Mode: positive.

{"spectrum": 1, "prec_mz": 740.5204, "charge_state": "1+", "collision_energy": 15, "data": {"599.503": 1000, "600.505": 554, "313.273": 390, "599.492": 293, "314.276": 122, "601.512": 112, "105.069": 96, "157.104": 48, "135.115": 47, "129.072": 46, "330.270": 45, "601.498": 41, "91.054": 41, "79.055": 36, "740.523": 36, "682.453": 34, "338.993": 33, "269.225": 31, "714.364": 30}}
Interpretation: Fragments are those of a phosphatidylethanolamine. Mass fits PE 36:4, C41H74NO8P, as [M+H]+. It comes off at 618 s.

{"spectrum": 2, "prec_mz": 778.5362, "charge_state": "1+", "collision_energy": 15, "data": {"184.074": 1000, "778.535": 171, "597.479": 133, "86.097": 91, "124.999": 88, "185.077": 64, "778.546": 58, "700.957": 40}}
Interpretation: phosphatidylcholine; PC 36:6; C44H76NO8P; [M+H]+. It comes off at 689 s.

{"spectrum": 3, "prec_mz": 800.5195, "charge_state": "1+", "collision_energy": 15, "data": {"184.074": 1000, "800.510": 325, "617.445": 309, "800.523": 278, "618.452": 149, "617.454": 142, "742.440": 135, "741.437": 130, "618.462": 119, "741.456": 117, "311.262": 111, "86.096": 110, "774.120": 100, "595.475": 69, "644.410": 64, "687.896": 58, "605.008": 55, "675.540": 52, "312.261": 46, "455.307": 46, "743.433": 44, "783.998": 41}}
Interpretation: The ion is C44H76NNaO8P+. Likely class: Glycerophospholipids. Another ion of the same compound would help confirm this. Estimated probability 0.97. It comes off at 691 s.

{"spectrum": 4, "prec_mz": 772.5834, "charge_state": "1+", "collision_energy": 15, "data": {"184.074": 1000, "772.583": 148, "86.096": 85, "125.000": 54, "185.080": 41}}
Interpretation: The ion is C43H83NO8P+. Likely class: Glycerophospholipids. Estimated probability 1.00. It comes off at 704 s.

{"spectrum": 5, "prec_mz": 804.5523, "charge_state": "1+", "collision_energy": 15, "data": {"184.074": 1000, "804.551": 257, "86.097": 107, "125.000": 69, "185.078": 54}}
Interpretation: Ion C46H79NO8P+, likely [M+H]+ of C46H78NO8P; structure open. Likely class: Glycerophospholipids. Estimated probability 0.98. It comes off at 705 s.

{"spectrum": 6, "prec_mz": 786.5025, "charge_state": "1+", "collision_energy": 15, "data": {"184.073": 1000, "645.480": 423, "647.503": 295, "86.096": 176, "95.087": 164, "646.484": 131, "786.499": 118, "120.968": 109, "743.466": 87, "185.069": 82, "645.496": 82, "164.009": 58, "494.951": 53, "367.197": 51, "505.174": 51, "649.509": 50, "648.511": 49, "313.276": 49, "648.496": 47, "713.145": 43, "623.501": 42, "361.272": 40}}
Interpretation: The ion is C43H74NNaO8P+. Likely class: Glycerophospholipids. Another ion of the same compound would help confirm this. Estimated probability 0.95. It comes off at 826 s.

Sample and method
MS platform: Waters SYNAPT G2-S
